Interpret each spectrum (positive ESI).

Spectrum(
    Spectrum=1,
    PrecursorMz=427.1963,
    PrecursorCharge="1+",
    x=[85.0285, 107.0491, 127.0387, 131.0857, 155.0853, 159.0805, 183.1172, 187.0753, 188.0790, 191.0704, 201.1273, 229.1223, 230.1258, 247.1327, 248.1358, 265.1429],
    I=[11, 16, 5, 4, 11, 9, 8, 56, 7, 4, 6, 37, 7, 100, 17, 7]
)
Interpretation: Ion C21H31O9+, likely [M+H]+ of C21H30O9; structure open. Confidence 0.96. It comes off at 138 s.
Peak assignments: 265.1429 C15H21O4+ loss of C6H10O5; 247.1327 C15H19O3+ loss of C6H12O6; 229.1223 C15H17O2+ loss of C6H14O7; 201.1273 C14H17O+; 191.0704 C11H11O3+; 187.0753 C12H11O2+; 183.1172 C14H15+; 159.0805 C11H11O+; 155.0853 C12H11+; 131.0857 C10H11+; 127.0387 C6H7O3+; 107.0491 C7H7O+; 85.0285 C4H5O2+

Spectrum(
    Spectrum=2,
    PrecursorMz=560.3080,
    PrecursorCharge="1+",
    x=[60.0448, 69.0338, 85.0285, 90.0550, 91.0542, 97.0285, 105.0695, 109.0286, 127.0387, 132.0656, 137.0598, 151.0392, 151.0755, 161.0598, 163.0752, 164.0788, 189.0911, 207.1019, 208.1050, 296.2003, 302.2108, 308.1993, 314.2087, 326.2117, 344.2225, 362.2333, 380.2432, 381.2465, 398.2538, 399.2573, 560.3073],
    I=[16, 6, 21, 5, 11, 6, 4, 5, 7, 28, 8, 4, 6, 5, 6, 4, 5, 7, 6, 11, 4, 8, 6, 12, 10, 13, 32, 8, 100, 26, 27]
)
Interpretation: Ion C27H46NO11+, likely [M+H]+ of C27H45NO11; structure open. Confidence 0.97. It comes off at 138 s.
Peak assignments: 560.3073 C27H46NO11+ precursor; 398.2538 C21H36NO6+ loss of C6H10O5; 380.2432 C21H34NO5+ loss of C6H12O6; 362.2333 C21H32NO4+ loss of C6H14O7; 302.2108 C19H28NO2+; 296.2003 C20H26NO+; 207.1019 C12H15O3+; 189.0911 C12H13O2+; 163.0752 C10H11O2+; 161.0598 C10H9O2+; 151.0755 C9H11O2+; 151.0392 C8H7O3+; 137.0598 C8H9O2+; 132.0656 C5H10NO3+; 127.0387 C6H7O3+; 109.0286 C6H5O2+; 105.0695 C8H9+; 97.0285 C5H5O2+; 91.0542 C7H7+; 90.0550 C3H8NO2+; 85.0285 C4H5O2+; 69.0338 C4H5O+; 60.0448 C2H6NO+

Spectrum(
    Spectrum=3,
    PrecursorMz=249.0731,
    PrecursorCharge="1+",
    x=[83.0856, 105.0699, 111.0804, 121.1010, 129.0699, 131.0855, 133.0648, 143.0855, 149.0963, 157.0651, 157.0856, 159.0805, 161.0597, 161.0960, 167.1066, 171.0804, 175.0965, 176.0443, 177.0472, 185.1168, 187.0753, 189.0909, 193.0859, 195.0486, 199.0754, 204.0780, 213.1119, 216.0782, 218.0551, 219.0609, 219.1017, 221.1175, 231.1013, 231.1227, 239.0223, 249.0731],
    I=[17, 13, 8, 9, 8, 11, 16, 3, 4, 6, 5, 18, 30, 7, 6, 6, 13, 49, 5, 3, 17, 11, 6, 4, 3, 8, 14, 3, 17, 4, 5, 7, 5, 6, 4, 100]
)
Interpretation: Ion C11H14NaO5+, likely [M+Na]+ of C11H14O5; structure open. Confidence 0.97. It comes off at 133 s.
Peak assignments: 249.0731 C11H14NaO5+ precursor; 218.0551 C10H11NaO4+•; 176.0443 C8H9NaO3+•; 161.0597 C10H9O2+ loss of CH5NaO3; 157.0856 C8H13O3+ loss of C3HNaO2; 157.0651 C11H9O+ loss of H5NaO4; 133.0648 C9H9O+ loss of C2H5NaO4; 131.0855 C10H11+ loss of CH3NaO5; 129.0699 C10H9+ loss of CH5NaO5; 121.1010 C9H13+ loss of C2HNaO5; 111.0804 C7H11O+ loss of C4H3NaO4; 105.0699 C8H9+ loss of C3H5NaO5; 83.0856 C6H11+ loss of C5H3NaO5

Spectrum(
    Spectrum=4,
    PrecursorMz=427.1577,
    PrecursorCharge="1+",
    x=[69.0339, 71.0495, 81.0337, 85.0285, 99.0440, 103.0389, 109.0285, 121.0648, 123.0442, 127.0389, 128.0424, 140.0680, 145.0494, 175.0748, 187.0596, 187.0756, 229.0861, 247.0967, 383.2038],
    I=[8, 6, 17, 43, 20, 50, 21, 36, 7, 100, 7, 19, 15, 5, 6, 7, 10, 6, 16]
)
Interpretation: The ion is C20H27O10+. Confidence 1.00. It comes off at 130 s.
Structure candidates for C20H28O11 [M+H-H2O]+, most likely first: CC(O)(CC(=O)O)CC(=O)OCC1OC(Oc2ccc(CCO)cc2)C(O)C(O)C1O (21%); none of these (79%)
Peak assignments: 247.0967 C14H15O4+ loss of C6H12O6; 229.0861 C14H13O3+ loss of C6H14O7; 187.0756 C12H11O2+; 187.0596 C8H11O5+; 175.0748 C11H11O2+; 145.0494 C6H9O4+; 127.0389 C6H7O3+; 123.0442 C7H7O2+; 121.0648 C8H9O+; 109.0285 C6H5O2+; 103.0389 C4H7O3+; 99.0440 C5H7O2+; 85.0285 C4H5O2+; 81.0337 C5H5O+; 71.0495 C4H7O+; 69.0339 C4H5O+

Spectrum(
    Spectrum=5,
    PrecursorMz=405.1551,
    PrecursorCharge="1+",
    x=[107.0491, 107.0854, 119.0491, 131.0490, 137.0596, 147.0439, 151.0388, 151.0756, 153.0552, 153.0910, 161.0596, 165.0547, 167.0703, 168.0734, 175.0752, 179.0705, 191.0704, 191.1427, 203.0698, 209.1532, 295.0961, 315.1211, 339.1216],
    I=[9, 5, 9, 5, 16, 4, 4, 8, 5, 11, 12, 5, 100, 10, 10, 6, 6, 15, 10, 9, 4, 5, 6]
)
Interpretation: The ion is C21H25O8+. Confidence 1.00. It comes off at 129 s.
Peak assignments: 339.1216 C20H19O5+ loss of CH6O3; 315.1211 C18H19O5+ loss of C3H6O3; 295.0961 C18H15O4+ loss of C3H10O4; 209.1532 C13H21O2+ loss of C8H4O6; 203.0698 C12H11O3+; 191.1427 C13H19O+; 191.0704 C11H11O3+; 179.0705 C10H11O3+; 175.0752 C11H11O2+; 167.0703 C9H11O3+; 165.0547 C9H9O3+; 161.0596 C10H9O2+; 153.0910 C9H13O2+; 153.0552 C8H9O3+; 151.0756 C9H11O2+; 151.0388 C8H7O3+; 147.0439 C9H7O2+; 137.0596 C8H9O2+; 131.0490 C9H7O+; 119.0491 C8H7O+; 107.0854 C8H11+; 107.0491 C7H7O+

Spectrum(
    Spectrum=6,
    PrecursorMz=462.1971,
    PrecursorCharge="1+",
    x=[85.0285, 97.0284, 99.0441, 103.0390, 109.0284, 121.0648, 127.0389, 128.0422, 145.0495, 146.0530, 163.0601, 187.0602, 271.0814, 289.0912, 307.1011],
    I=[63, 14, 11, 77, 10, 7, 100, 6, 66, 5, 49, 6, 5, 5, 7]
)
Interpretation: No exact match. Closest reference: 2-(hydroxymethyl)-6-[[3,4,5-trihydroxy-6-(4-prop-2-enylphenoxy)oxan-2-yl]methoxy]oxane-3,4,5-triol, C=CCc1ccc(OC2OC(COC3OC(CO)C(O)C(O)C3O)C(O)C(O)C2O)cc1 ([M+NH4]+ 476.2126), shifted by -14.0157 (-CH2). So [M+NH4]+ of C20H28O11. The scaffold is a hypothesis. It comes off at 128 s.
Peak assignments: 163.0601 C6H11O5+; 145.0495 C6H9O4+; 127.0389 C6H7O3+; 121.0648 C8H9O+; 109.0284 C6H5O2+; 103.0390 C4H7O3+; 99.0441 C5H7O2+; 97.0284 C5H5O2+; 85.0285 C4H5O2+

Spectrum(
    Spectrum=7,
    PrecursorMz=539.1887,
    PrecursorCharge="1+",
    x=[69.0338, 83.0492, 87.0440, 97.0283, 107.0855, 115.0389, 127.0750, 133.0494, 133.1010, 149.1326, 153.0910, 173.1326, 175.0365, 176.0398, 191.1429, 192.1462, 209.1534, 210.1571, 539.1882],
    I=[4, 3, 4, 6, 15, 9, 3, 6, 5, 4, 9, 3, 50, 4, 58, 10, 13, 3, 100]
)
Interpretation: Ion C27H32NaO10+, likely [M+Na]+ of C27H32O10; structure open. Confidence 0.92. It comes off at 131 s.
Peak assignments: 539.1882 C27H32NaO10+ precursor; 209.1534 C13H21O2+; 191.1429 C13H19O+; 175.0365 C8H8NaO3+; 173.1326 C13H17+; 153.0910 C9H13O2+; 149.1326 C11H17+; 133.1010 C10H13+; 133.0494 C5H9O4+; 127.0750 C7H11O2+; 115.0389 C5H7O3+; 107.0855 C8H11+; 97.0283 C5H5O2+; 87.0440 C4H7O2+; 83.0492 C5H7O+; 69.0338 C4H5O+

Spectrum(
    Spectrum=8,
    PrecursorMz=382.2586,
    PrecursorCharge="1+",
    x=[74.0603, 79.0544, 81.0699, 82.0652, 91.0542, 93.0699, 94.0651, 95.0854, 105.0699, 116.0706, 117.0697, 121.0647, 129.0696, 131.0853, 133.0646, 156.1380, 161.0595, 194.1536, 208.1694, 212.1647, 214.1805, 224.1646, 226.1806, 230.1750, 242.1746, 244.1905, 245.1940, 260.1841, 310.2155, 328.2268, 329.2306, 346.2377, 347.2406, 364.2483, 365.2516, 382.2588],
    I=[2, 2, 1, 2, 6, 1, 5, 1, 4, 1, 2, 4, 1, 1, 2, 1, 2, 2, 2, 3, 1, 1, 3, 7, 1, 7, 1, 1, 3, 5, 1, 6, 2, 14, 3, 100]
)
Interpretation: The ion is C21H36NO5+. Confidence 1.00. It comes off at 133 s.
Peak assignments: 382.2588 C21H36NO5+ precursor; 364.2483 C21H34NO4+ loss of H2O; 346.2377 C21H32NO3+ loss of 2 H2O; 328.2268 C21H30NO2+ loss of 3 H2O; 310.2155 C21H28NO+ loss of H8O4; 244.1905 C13H26NO3+ loss of C8H10O2; 242.1746 C13H24NO3+ loss of C8H12O2; 230.1750 C12H24NO3+ loss of C9H12O2; 226.1806 C13H24NO2+ loss of C8H12O3; 224.1646 C13H22NO2+ loss of C8H14O3; 214.1805 C12H24NO2+ loss of C9H12O3; 212.1647 C12H22NO2+ loss of C9H14O3; 208.1694 C13H22NO+ loss of C8H14O4; 194.1536 C12H20NO+ loss of C9H16O4; 161.0595 C10H9O2+; 156.1380 C9H18NO+; 133.0646 C9H9O+; 131.0853 C10H11+; 129.0696 C10H9+; 121.0647 C8H9O+; 117.0697 C9H9+; 116.0706 C5H10NO2+; 105.0699 C8H9+; 95.0854 C7H11+; 94.0651 C6H8N+; 93.0699 C7H9+; 91.0542 C7H7+; 82.0652 C5H8N+; 81.0699 C6H9+; 79.0544 C6H7+; 74.0603 C3H8NO+

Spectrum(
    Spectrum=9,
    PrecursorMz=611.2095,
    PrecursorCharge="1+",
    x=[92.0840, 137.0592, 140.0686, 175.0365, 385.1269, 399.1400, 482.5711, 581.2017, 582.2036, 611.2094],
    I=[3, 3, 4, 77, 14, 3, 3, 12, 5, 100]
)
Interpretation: Ion C30H36NaO12+, likely [M+Na]+ of C30H36O12; structure open. Confidence 0.97. It comes off at 142 s.
Peak assignments: 611.2094 C30H36NaO12+ precursor; 581.2017 C29H34NaO11+ loss of CH2O; 399.1400 C20H24NaO7+; 175.0365 C8H8NaO3+; 137.0592 C8H9O2+

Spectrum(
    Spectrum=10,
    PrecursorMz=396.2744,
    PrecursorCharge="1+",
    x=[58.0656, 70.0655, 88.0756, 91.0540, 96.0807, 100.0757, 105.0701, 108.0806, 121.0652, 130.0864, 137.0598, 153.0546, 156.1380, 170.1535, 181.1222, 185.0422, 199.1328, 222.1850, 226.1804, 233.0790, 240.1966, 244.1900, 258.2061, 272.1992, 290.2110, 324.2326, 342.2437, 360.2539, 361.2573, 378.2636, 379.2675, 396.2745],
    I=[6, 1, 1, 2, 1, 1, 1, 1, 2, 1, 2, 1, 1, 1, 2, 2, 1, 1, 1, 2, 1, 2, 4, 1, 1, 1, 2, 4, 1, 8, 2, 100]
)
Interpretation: The ion is C22H38NO5+. Confidence 0.99. It comes off at 141 s.
Peak assignments: 396.2745 C22H38NO5+ precursor; 378.2636 C22H36NO4+ loss of H2O; 360.2539 C22H34NO3+ loss of 2 H2O; 342.2437 C22H32NO2+ loss of 3 H2O; 324.2326 C22H30NO+ loss of H8O4; 290.2110 C18H28NO2+ loss of C4H10O3; 258.2061 C14H28NO3+ loss of C8H10O2; 244.1900 C13H26NO3+ loss of C9H12O2; 240.1966 C14H26NO2+ loss of C8H12O3; 226.1804 C13H24NO2+ loss of C9H14O3; 222.1850 C14H24NO+ loss of C8H14O4; 199.1328 C11H19O3+ loss of C11H19NO2; 181.1222 C11H17O2+; 170.1535 C10H20NO+; 156.1380 C9H18NO+; 153.0546 C8H9O3+; 137.0598 C8H9O2+; 130.0864 C6H12NO2+; 121.0652 C8H9O+; 108.0806 C7H10N+; 105.0701 C8H9+; 100.0757 C5H10NO+; 96.0807 C6H10N+; 91.0540 C7H7+; 88.0756 C4H10NO+; 70.0655 C4H8N+; 58.0656 C3H8N+

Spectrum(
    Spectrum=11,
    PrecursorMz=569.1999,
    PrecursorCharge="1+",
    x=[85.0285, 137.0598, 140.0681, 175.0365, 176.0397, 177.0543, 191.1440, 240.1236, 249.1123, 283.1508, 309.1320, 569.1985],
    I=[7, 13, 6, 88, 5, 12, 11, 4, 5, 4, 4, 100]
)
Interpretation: No annotation. It comes off at 130 s.

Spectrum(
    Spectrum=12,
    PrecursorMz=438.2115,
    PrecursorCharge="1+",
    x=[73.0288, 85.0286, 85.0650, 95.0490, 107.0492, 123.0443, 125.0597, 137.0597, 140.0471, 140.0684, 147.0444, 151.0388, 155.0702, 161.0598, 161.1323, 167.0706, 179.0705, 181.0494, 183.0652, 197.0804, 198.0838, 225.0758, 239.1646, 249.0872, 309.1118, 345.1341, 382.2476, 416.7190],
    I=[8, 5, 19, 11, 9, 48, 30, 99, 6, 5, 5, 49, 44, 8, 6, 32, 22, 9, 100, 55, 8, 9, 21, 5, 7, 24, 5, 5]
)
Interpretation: Ion C22H32NO8+, likely [M+NH4]+ of C22H28O8; structure open. Confidence 0.97. It comes off at 127 s.
Peak assignments: 345.1341 C19H21O6+ loss of C3H11NO2; 309.1118 C19H17O4+ loss of C3H15NO4; 239.1646 C14H23O3+ loss of C8H9NO5; 225.0758 C11H13O5+; 197.0804 C10H13O4+; 183.0652 C9H11O4+; 181.0494 C9H9O4+; 179.0705 C10H11O3+; 167.0706 C9H11O3+; 161.1323 C12H17+; 161.0598 C10H9O2+; 155.0702 C8H11O3+; 151.0388 C8H7O3+; 147.0444 C9H7O2+; 137.0597 C8H9O2+; 125.0597 C7H9O2+; 123.0443 C7H7O2+; 107.0492 C7H7O+; 95.0490 C6H7O+; 85.0650 C5H9O+; 85.0286 C4H5O2+; 73.0288 C3H5O2+

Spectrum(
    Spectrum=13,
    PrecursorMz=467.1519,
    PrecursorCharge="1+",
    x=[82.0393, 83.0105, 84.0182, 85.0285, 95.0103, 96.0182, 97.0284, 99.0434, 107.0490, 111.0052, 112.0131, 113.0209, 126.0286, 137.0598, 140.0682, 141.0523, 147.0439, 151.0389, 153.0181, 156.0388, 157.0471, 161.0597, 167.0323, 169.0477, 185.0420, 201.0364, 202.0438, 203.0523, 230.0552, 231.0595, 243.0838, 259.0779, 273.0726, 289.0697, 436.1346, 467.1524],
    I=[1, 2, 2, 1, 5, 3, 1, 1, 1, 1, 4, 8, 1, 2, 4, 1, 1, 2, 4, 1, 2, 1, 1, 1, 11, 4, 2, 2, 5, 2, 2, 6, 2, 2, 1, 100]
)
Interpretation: Ion C20H28NaO11+, likely [M+Na]+ of C20H28O11; structure open. Confidence 0.93. It comes off at 137 s.
Structure candidates for C20H28O11 [M+Na]+, most likely first: COC(=O)C=Cc1ccc(OC(CO)COC2OC(CO)C(O)C(O)C2O)c(OC)c1 (in silico) (11%); none of these (89%)
Peak assignments: 467.1524 C20H28NaO11+ precursor; 289.0697 C13H14NaO6+ loss of C7H14O5; 273.0726 C13H14NaO5+ loss of C7H14O6; 259.0779 C9H16NaO7+; 243.0838 C9H16NaO6+; 230.0552 C11H11NaO4+•; 203.0523 C6H12NaO6+; 201.0364 C6H10NaO6+; 185.0420 C6H10NaO5+; 169.0477 C6H10NaO4+; 167.0323 C6H8NaO4+; 161.0597 C10H9O2+; 157.0471 C5H10NaO4+; 153.0181 C7H5O4+; 151.0389 C8H7O3+; 147.0439 C9H7O2+; 141.0523 C5H10NaO3+; 137.0598 C8H9O2+; 113.0209 C3H6NaO3+; 111.0052 C3H4NaO3+; 107.0490 C7H7O+; 99.0434 C5H7O2+; 97.0284 C5H5O2+; 95.0103 C3H4NaO2+; 85.0285 C4H5O2+; 83.0105 C2H4NaO2+

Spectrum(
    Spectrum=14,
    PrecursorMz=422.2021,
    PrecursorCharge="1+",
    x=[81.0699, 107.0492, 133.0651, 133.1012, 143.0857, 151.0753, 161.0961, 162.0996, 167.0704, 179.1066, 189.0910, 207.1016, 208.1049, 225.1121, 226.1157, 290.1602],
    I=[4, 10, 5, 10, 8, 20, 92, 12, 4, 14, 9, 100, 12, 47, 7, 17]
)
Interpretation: Ion C18H32NO10+, likely [M+NH4]+ of C18H28O10; structure open. Confidence 0.98. It comes off at 141 s.
Peak assignments: 290.1602 C13H24NO6+ loss of C5H8O4; 225.1121 C12H17O4+ loss of C6H15NO6; 207.1016 C12H15O3+; 189.0910 C12H13O2+; 179.1066 C11H15O2+; 167.0704 C9H11O3+; 161.0961 C11H13O+; 151.0753 C9H11O2+; 143.0857 C11H11+; 133.1012 C10H13+; 133.0651 C9H9O+; 107.0492 C7H7O+; 81.0699 C6H9+

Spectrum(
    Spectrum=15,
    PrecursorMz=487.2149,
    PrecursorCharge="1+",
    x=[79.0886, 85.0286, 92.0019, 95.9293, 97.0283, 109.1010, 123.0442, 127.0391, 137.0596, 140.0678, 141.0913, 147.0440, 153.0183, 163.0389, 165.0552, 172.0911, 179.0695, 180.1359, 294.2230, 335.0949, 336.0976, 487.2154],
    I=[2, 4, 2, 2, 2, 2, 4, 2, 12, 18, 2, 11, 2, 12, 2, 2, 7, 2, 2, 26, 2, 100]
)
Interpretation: Ion C21H36NaO11+, likely [M+Na]+ of C21H36O11; structure open. Confidence 0.94. It comes off at 127 s.
Peak assignments: 487.2154 C21H36NaO11+ precursor; 335.0949 C11H20NaO10+ loss of C10H16O; 179.0695 C10H11O3+; 165.0552 C9H9O3+; 163.0389 C9H7O3+; 153.0183 C7H5O4+; 147.0440 C9H7O2+; 141.0913 C8H13O2+; 137.0596 C8H9O2+; 127.0391 C6H7O3+; 123.0442 C7H7O2+; 109.1010 C8H13+; 97.0283 C5H5O2+; 85.0286 C4H5O2+

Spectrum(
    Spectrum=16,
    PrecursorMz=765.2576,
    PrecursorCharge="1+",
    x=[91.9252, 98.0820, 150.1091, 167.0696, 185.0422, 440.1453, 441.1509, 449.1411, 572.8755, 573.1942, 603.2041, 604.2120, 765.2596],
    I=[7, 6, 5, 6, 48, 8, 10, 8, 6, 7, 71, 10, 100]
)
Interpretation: Level 3: C34H46O18 | [M+Na]+ | Eleutheroside E or isomer | COc1cc(C2OCC3C(c4cc(OC)c(OC5OC(CO)C(O)C(O)C5O)c(OC)c4)OCC23)cc(OC)c1OC1OC(CO)C(O)C(O)C1O. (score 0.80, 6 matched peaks). It comes off at 139 s.
Peak assignments: 765.2596 C34H46NaO18+ precursor; 603.2041 C28H36NaO13+ loss of C6H10O5; 449.1411 C20H26NaO10+; 441.1509 C22H26NaO8+; 185.0422 C6H10NaO5+

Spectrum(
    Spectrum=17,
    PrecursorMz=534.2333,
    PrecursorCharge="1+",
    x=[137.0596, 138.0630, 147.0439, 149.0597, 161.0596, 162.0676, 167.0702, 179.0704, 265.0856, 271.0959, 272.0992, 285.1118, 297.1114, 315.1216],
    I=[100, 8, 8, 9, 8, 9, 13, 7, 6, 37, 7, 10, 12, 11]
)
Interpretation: Ion C27H36NO10+, likely [M+NH4]+ of C27H32O10; structure open. Likely class: Dibenzylbutane lignans. Confidence 0.98. It comes off at 131 s.
Structure candidates for C27H32O10 [M+NH4]+, most likely first: COc1cc(C(O)C(CO)Oc2ccc(C(O)C(CO)c3ccc(O)c(OC)c3)cc2OC)ccc1O (44%); COc1cc(C(O)C(CO)Oc2ccc(C(O)C(CO)Oc3ccccc3OC)cc2OC)ccc1O (6%); none of these (50%)
Peak assignments: 315.1216 C18H19O5+; 297.1114 C18H17O4+; 285.1118 C17H17O4+; 271.0959 C16H15O4+; 265.0856 C17H13O3+; 179.0704 C10H11O3+; 167.0702 C9H11O3+; 161.0596 C10H9O2+; 149.0597 C9H9O2+; 147.0439 C9H7O2+; 137.0596 C8H9O2+

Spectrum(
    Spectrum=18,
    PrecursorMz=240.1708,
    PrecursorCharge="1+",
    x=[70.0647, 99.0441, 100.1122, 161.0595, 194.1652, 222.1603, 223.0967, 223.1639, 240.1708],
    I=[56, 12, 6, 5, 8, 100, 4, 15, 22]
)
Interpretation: Ion C12H22N3O2+, likely [M+H]+ of C12H21N3O2; structure open. Confidence 0.85. It comes off at 134 s.
Peak assignments: 240.1708 C12H22N3O2+ precursor; 222.1603 C12H20N3O+ loss of H2O; 194.1652 C11H20N3+ loss of CH2O2; 100.1122 C6H14N+ loss of C6H8N2O2; 99.0441 C5H7O2+ loss of C7H15N3; 70.0647 C4H8N+ loss of C8H14N2O2

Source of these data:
Organism or sample type: Mus musculus
Mass spectrometer: Q Exactive
Preparation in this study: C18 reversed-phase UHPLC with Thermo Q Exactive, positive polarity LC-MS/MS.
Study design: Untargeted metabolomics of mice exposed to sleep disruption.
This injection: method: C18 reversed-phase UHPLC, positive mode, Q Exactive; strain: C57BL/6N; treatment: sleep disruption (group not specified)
Project: ONR MouseStudy
MassIVE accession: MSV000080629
